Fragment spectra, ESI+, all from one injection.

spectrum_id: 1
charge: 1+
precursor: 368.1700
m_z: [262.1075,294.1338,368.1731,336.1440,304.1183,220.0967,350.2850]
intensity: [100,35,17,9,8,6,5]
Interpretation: Ion formula C18H26NO7+; adduct and structure open. Estimated probability 1.00. Retention 8.8 min.
Peaks:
  m/z 368.1731 C18H26NO7+ precursor
  m/z 336.1440 C17H22NO6+ (CH4O lost)
  m/z 304.1183 C16H18NO5+ (C2H8O2 lost)
  m/z 294.1338 C15H20NO5+ (C3H6O2 lost)
  m/z 262.1075 C14H16NO4+ (C4H10O3 lost)
  m/z 220.0967 C12H14NO3+ (C6H12O4 lost)

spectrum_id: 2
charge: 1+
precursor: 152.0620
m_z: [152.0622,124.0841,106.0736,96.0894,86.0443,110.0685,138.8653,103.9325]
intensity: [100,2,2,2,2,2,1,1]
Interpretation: No confident match or formula. Retention 9.1 min.

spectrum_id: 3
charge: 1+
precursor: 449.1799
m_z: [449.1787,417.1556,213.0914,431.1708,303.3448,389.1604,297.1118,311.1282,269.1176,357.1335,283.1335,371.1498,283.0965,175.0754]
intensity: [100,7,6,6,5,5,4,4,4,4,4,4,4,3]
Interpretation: Unknown. Retention 9.3 min.

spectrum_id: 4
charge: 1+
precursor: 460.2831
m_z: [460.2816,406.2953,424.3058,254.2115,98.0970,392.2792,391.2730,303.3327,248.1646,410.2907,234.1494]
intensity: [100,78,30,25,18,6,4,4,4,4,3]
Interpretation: Not annotated. Retention 8.8 min.

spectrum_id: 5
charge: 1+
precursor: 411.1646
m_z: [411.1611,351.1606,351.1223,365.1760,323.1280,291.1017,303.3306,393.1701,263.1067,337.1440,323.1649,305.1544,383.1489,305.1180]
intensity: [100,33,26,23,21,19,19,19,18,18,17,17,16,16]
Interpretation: No confident match or formula. Retention 9.3 min.

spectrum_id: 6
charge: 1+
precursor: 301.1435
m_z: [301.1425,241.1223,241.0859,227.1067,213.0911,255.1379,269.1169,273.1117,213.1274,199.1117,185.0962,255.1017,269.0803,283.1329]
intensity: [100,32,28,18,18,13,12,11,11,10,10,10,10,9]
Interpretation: Ion formula C18H21O4+; adduct and structure open. Estimated probability 1.00. Retention 8.6 min.
Peaks:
  m/z 301.1425 C18H21O4+ precursor
  m/z 283.1329 C18H19O3+ (H2O lost)
  m/z 273.1117 C16H17O4+ (C2H4 lost)
  m/z 269.1169 C17H17O3+ (CH4O lost)
  m/z 255.1379 C17H19O2+ (CH2O2 lost)
  m/z 255.1017 C16H15O3+ (C2H6O lost)
  m/z 241.1223 C16H17O2+ (C2H4O2 lost)
  m/z 241.0859 C15H13O3+ (C3H8O lost)
  m/z 227.1067 C15H15O2+ (C3H6O2 lost)
  m/z 213.1274 C15H17O+ (C3H4O3 lost)
  m/z 213.0911 C14H13O2+ (C4H8O2 lost)
  m/z 199.1117 C14H15O+ (C4H6O3 lost)
  m/z 185.0962 C13H13O+ (C5H8O3 lost)

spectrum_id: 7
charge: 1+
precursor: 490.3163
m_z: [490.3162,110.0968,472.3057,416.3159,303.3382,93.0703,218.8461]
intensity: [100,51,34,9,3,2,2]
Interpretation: Ion formula C28H44NO6+; adduct and structure open. Estimated probability 1.00. Retention 8.7 min.
Peaks:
  m/z 490.3162 C28H44NO6+ precursor
  m/z 472.3057 C28H42NO5+ (H2O lost)
  m/z 416.3159 C26H42NO3+ (C2H2O3 lost)
  m/z 110.0968 C7H12N+
  m/z 93.0703 C7H9+

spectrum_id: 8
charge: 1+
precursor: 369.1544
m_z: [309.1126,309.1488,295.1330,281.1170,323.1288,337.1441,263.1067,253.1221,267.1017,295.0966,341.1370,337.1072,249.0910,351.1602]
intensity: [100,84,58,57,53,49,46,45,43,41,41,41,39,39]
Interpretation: No confident match or formula. Retention 8.6 min.

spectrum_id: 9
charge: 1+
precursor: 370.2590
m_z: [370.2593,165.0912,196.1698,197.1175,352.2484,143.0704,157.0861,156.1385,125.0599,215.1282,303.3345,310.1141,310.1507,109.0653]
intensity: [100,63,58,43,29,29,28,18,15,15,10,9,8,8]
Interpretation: Ion formula C20H36NO5+; adduct and structure open. Estimated probability 0.98. Retention 8.8 min.
Peaks:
  m/z 370.2593 C20H36NO5+ precursor
  m/z 352.2484 C20H34NO4+ (H2O lost)
  m/z 215.1282 C11H19O4+ (C9H17NO lost)
  m/z 197.1175 C11H17O3+ (C9H19NO2 lost)
  m/z 196.1698 C12H22NO+ (C8H14O4 lost)
  m/z 165.0912 C10H13O2+
  m/z 157.0861 C8H13O3+
  m/z 156.1385 C9H18NO+
  m/z 143.0704 C7H11O3+
  m/z 125.0599 C7H9O2+
  m/z 109.0653 C7H9O+

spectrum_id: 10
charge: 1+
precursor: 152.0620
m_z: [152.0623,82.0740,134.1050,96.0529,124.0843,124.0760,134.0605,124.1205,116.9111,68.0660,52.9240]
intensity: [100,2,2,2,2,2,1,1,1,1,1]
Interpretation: Not annotated. Retention 9.5 min.

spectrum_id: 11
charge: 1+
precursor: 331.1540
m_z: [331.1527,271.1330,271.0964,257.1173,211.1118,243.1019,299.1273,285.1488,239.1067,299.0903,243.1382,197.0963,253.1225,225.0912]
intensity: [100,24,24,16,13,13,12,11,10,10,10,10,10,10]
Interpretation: Unknown. Retention 9.1 min.

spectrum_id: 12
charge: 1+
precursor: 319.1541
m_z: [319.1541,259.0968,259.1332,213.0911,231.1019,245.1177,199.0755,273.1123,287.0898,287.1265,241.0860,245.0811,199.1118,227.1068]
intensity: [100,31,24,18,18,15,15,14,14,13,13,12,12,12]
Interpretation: Ion formula C18H23O5+; adduct and structure open. Estimated probability 0.99. Retention 8.5 min.
Peaks:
  m/z 319.1541 C18H23O5+ precursor
  m/z 273.1123 C16H17O4+ (C2H6O lost)
  m/z 259.1332 C16H19O3+ (C2H4O2 lost)
  m/z 259.0968 C15H15O4+ (C3H8O lost)
  m/z 245.1177 C15H17O3+ (C3H6O2 lost)
  m/z 245.0811 C14H13O4+ (C4H10O lost)
  m/z 241.0860 C15H13O3+ (C3H10O2 lost)
  m/z 231.1019 C14H15O3+ (C4H8O2 lost)
  m/z 227.1068 C15H15O2+ (C3H8O3 lost)
  m/z 213.0911 C14H13O2+ (C4H10O3 lost)
  m/z 199.1118 C14H15O+ (C4H8O4 lost)
  m/z 199.0755 C13H11O2+ (C5H12O3 lost)

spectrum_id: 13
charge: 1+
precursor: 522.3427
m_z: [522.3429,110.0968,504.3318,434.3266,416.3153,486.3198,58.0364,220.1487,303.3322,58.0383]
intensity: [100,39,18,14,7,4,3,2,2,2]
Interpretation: Ion formula C29H48NO7+; adduct and structure open. Estimated probability 0.99. Retention 8.6 min.
Peaks:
  m/z 522.3429 C29H48NO7+ precursor
  m/z 504.3318 C29H46NO6+ (H2O lost)
  m/z 434.3266 C26H44NO4+ (C3H4O3 lost)
  m/z 416.3153 C26H42NO3+ (C3H6O4 lost)
  m/z 110.0968 C7H12N+

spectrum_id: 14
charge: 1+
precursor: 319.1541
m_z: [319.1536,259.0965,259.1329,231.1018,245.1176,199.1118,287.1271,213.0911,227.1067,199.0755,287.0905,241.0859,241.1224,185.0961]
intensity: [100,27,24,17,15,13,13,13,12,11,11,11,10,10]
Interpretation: Ion formula C18H23O5+; adduct and structure open. Estimated probability 0.99. Retention 9.1 min.
Peaks:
  m/z 319.1536 C18H23O5+ precursor
  m/z 259.1329 C16H19O3+ (C2H4O2 lost)
  m/z 259.0965 C15H15O4+ (C3H8O lost)
  m/z 245.1176 C15H17O3+ (C3H6O2 lost)
  m/z 241.1224 C16H17O2+ (C2H6O3 lost)
  m/z 241.0859 C15H13O3+ (C3H10O2 lost)
  m/z 231.1018 C14H15O3+ (C4H8O2 lost)
  m/z 227.1067 C15H15O2+ (C3H8O3 lost)
  m/z 213.0911 C14H13O2+ (C4H10O3 lost)
  m/z 199.1118 C14H15O+ (C4H8O4 lost)
  m/z 199.0755 C13H11O2+ (C5H12O3 lost)
  m/z 185.0961 C13H13O+ (C5H10O4 lost)

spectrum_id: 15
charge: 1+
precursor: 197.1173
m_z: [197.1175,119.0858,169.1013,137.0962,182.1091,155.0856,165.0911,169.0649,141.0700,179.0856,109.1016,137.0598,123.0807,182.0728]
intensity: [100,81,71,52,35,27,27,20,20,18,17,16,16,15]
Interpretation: Ion formula C11H17O3+; adduct and structure open. Estimated probability 0.99. Retention 9.5 min.
Peaks:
  m/z 197.1175 C11H17O3+ precursor
  m/z 165.0911 C10H13O2+ (CH4O lost)
  m/z 137.0962 C9H13O+ (C2H4O2 lost)
  m/z 137.0598 C8H9O2+ (C3H8O lost)
  m/z 123.0807 C8H11O+ (C3H6O2 lost)
  m/z 119.0858 C9H11+ (C2H6O3 lost)
  m/z 109.1016 C8H13+ (C3H4O3 lost)

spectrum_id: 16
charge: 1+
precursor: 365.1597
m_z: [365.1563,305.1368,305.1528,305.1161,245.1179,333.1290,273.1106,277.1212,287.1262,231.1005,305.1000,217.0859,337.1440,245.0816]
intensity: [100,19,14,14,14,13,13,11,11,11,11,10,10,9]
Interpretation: No confident match or formula. Retention 9.5 min.

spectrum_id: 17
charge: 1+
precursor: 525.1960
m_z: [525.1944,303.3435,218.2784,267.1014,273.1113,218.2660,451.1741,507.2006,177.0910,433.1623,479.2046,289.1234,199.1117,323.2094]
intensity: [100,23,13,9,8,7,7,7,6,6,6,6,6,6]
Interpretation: Unknown. Retention 9.1 min.

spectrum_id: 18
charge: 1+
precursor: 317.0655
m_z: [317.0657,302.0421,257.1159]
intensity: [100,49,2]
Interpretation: Ion formula C16H13O7+; adduct and structure open. Estimated probability 0.99. Retention 8.4 min.
Peaks:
  m/z 317.0657 C16H13O7+ precursor
  m/z 302.0421 C15H10O7+•

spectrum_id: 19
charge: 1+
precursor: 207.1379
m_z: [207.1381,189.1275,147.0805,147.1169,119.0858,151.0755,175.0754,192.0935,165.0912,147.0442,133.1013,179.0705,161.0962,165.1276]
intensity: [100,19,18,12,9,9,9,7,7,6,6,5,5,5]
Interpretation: Ion formula C13H19O2+; adduct and structure open. Estimated probability 1.00. Retention 9.3 min.
Peaks:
  m/z 207.1381 C13H19O2+ precursor
  m/z 189.1275 C13H17O+ (H2O lost)
  m/z 165.1276 C11H17O+ (C2H2O lost)
  m/z 165.0912 C10H13O2+ (C3H6 lost)
  m/z 161.0962 C11H13O+ (C2H6O lost)
  m/z 151.0755 C9H11O2+ (C4H8 lost)
  m/z 147.1169 C11H15+ (C2H4O2 lost)
  m/z 147.0805 C10H11O+ (C3H8O lost)
  m/z 133.1013 C10H13+ (C3H6O2 lost)
  m/z 119.0858 C9H11+ (C4H8O2 lost)

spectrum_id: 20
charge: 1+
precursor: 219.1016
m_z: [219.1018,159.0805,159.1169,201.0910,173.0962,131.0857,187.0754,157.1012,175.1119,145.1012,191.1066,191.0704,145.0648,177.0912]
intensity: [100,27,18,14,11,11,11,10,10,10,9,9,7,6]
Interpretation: Ion formula C13H15O3+; adduct and structure open. Estimated probability 0.99. Retention 8.5 min.
Peaks:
  m/z 219.1018 C13H15O3+ precursor
  m/z 201.0910 C13H13O2+ (H2O lost)
  m/z 191.1066 C12H15O2+ (CO lost)
  m/z 191.0704 C11H11O3+ (C2H4 lost)
  m/z 187.0754 C12H11O2+ (CH4O lost)
  m/z 177.0912 C11H13O2+ (C2H2O lost)
  m/z 175.1119 C12H15O+ (CO2 lost)
  m/z 173.0962 C12H13O+ (CH2O2 lost)
  m/z 159.0805 C11H11O+ (C2H4O2 lost)
  m/z 157.1012 C12H13+ (CH2O3 lost)
  m/z 145.1012 C11H13+ (C2H2O3 lost)
  m/z 145.0648 C10H9O+ (C3H6O2 lost)
  m/z 131.0857 C10H11+ (C3H4O3 lost)

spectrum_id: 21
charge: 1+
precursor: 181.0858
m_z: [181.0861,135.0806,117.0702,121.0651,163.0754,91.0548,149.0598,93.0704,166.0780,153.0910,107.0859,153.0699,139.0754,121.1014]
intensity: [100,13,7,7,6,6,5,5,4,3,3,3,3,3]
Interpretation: Ion formula C10H13O3+; adduct and structure open. Estimated probability 1.00. Retention 9.0 min.
Peaks:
  m/z 181.0861 C10H13O3+ precursor
  m/z 163.0754 C10H11O2+ (H2O lost)
  m/z 153.0910 C9H13O2+ (CO lost)
  m/z 149.0598 C9H9O2+ (CH4O lost)
  m/z 139.0754 C8H11O2+ (C2H2O lost)
  m/z 135.0806 C9H11O+ (CH2O2 lost)
  m/z 121.0651 C8H9O+ (C2H4O2 lost)
  m/z 117.0702 C9H9+ (CH2O2 + H2O lost)
  m/z 107.0859 C8H11+ (C2H2O3 lost)
  m/z 93.0704 C7H9+ (C3H4O3 lost)
  m/z 91.0548 C7H7+ (C3H6O3 lost)

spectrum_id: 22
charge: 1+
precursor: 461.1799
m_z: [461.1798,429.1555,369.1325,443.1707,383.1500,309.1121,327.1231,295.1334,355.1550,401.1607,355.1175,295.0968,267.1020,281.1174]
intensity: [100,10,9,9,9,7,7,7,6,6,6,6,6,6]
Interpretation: Ion formula C24H29O9+; adduct and structure open. Estimated probability 0.95. Retention 8.5 min.
Peaks:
  m/z 461.1798 C24H29O9+ precursor
  m/z 443.1707 C24H27O8+ (H2O lost)
  m/z 429.1555 C23H25O8+ (CH4O lost)
  m/z 401.1607 C22H25O7+ (C2H4O2 lost)
  m/z 383.1500 C22H23O6+ (C2H6O3 lost)
  m/z 369.1325 C21H21O6+ (C3H8O3 lost)
  m/z 355.1550 C21H23O5+ (C3H6O4 lost)
  m/z 355.1175 C20H19O6+ (C4H10O3 lost)
  m/z 327.1231 C19H19O5+ (C5H10O4 lost)
  m/z 309.1121 C19H17O4+ (C5H12O5 lost)
  m/z 295.1334 C19H19O3+ (C5H10O6 lost)
  m/z 295.0968 C18H15O4+ (C6H14O5 lost)
  m/z 281.1174 C18H17O3+ (C6H12O6 lost)
  m/z 267.1020 C17H15O3+ (C7H14O6 lost)

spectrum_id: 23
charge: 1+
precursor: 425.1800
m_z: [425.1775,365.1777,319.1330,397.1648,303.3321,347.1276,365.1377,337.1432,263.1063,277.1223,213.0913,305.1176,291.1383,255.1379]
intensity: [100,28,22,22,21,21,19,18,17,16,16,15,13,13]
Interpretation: No annotation. Retention 9.6 min.

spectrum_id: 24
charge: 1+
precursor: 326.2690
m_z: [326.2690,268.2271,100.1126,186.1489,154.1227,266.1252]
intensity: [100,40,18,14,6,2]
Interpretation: Ion formula C19H36NO3+; adduct and structure open. Estimated probability 0.99. Retention 9.1 min.
Peaks:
  m/z 326.2690 C19H36NO3+ precursor
  m/z 268.2271 C16H30NO2+ (C3H6O lost)
  m/z 186.1489 C10H20NO2+ (C9H16O lost)
  m/z 154.1227 C9H16NO+ (C10H20O2 lost)
  m/z 100.1126 C6H14N+

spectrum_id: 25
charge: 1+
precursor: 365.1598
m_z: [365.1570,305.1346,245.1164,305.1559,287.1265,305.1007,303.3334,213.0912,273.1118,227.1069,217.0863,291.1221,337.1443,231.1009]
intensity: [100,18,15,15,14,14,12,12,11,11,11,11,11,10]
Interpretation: Not annotated. Retention 8.9 min.

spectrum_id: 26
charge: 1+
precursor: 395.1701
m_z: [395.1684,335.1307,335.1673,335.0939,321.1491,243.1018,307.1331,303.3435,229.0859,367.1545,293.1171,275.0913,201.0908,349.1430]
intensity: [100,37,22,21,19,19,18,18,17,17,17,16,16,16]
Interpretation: No confident match or formula. Retention 8.6 min.

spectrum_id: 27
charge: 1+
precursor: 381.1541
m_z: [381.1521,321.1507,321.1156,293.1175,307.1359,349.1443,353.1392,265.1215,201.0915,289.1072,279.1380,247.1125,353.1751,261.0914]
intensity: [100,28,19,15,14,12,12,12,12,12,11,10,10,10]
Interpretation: Unknown. Retention 9.0 min.

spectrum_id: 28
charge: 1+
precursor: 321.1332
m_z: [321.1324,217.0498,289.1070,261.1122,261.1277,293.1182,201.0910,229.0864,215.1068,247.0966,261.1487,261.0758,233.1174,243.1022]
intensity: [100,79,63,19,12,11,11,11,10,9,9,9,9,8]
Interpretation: Ion formula C17H21O6+; adduct and structure open. Estimated probability 1.00. Retention 9.3 min.
Peaks:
  m/z 321.1324 C17H21O6+ precursor
  m/z 289.1070 C16H17O5+ (CH4O lost)
  m/z 261.1122 C15H17O4+ (C2H4O2 lost)
  m/z 261.0758 C14H13O5+ (C3H8O lost)
  m/z 247.0966 C14H15O4+ (C3H6O2 lost)
  m/z 243.1022 C15H15O3+ (C2H6O3 lost)
  m/z 233.1174 C14H17O3+ (C3H4O3 lost)
  m/z 229.0864 C14H13O3+ (C3H8O3 lost)
  m/z 217.0498 C12H9O4+ (C5H12O2 lost)
  m/z 215.1068 C14H15O2+ (C3H6O4 lost)
  m/z 201.0910 C13H13O2+ (C4H8O4 lost)

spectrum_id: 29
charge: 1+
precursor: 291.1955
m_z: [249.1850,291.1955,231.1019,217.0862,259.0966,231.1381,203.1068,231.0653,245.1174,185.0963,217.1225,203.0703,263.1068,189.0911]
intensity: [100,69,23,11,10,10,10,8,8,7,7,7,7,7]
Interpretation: Ion formula C18H27O3+; adduct and structure open. Estimated probability 0.92. Retention 9.2 min.
Peaks:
  m/z 291.1955 C18H27O3+ precursor
  m/z 249.1850 C16H25O2+ (C2H2O lost)
  m/z 231.1381 C15H19O2+ (C3H8O lost)
  m/z 217.1225 C14H17O2+ (C4H10O lost)
  m/z 203.1068 C13H15O2+ (C5H12O lost)
  m/z 189.0911 C12H13O2+ (C6H14O lost)

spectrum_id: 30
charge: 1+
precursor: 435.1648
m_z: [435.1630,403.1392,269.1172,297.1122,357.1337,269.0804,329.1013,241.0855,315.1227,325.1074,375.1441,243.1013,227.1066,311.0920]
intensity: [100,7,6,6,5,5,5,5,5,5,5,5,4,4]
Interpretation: Unknown. Retention 8.4 min.

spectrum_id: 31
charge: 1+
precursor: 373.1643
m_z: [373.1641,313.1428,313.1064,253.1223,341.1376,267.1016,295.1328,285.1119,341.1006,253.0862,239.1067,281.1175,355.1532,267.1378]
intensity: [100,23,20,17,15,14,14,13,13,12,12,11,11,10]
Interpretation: Tentative composition C21H25O6+. Estimated probability 0.88. Retention 9.1 min.
Peaks:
  m/z 373.1641 C21H25O6+ precursor
  m/z 313.1428 C19H21O4+ (C2H4O2 lost)
  m/z 313.1064 C18H17O5+ (C3H8O lost)
  m/z 295.1328 C19H19O3+ (C2H6O3 lost)
  m/z 285.1119 C17H17O4+ (C4H8O2 lost)
  m/z 281.1175 C18H17O3+ (C3H8O3 lost)
  m/z 267.1378 C18H19O2+ (C3H6O4 lost)
  m/z 267.1016 C17H15O3+ (C4H10O3 lost)
  m/z 253.1223 C17H17O2+ (C4H8O4 lost)
  m/z 253.0862 C16H13O3+ (C5H12O3 lost)
  m/z 239.1067 C16H15O2+ (C5H10O4 lost)

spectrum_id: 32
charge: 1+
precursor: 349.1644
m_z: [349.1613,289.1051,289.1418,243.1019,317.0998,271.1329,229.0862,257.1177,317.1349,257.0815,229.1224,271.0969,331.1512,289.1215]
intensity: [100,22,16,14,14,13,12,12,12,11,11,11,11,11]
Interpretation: Unknown. Retention 9.3 min.

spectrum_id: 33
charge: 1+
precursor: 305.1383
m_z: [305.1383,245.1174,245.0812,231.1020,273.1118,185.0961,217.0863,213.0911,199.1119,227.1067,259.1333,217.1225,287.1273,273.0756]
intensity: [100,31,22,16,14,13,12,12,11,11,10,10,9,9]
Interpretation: Ion formula C17H21O5+; adduct and structure open. Estimated probability 1.00. Retention 8.9 min.
Peaks:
  m/z 305.1383 C17H21O5+ precursor
  m/z 287.1273 C17H19O4+ (H2O lost)
  m/z 273.1118 C16H17O4+ (CH4O lost)
  m/z 259.1333 C16H19O3+ (CH2O2 lost)
  m/z 245.1174 C15H17O3+ (C2H4O2 lost)
  m/z 245.0812 C14H13O4+ (C3H8O lost)
  m/z 231.1020 C14H15O3+ (C3H6O2 lost)
  m/z 227.1067 C15H15O2+ (C2H6O3 lost)
  m/z 217.1225 C14H17O2+ (C3H4O3 lost)
  m/z 217.0863 C13H13O3+ (C4H8O2 lost)
  m/z 213.0911 C14H13O2+ (C3H8O3 lost)
  m/z 199.1119 C14H15O+ (C3H6O4 lost)
  m/z 185.0961 C13H13O+ (C4H8O4 lost)

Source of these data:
Listed for the study as a whole: Synechococcus, environmental samples
Mass spectrometer: Orbitrap QExactive HF
Preparation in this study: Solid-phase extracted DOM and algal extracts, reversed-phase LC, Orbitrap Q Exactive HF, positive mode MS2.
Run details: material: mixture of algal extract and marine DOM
Dataset: DOM Interlab-LCMS 2021 - lab15
Accession: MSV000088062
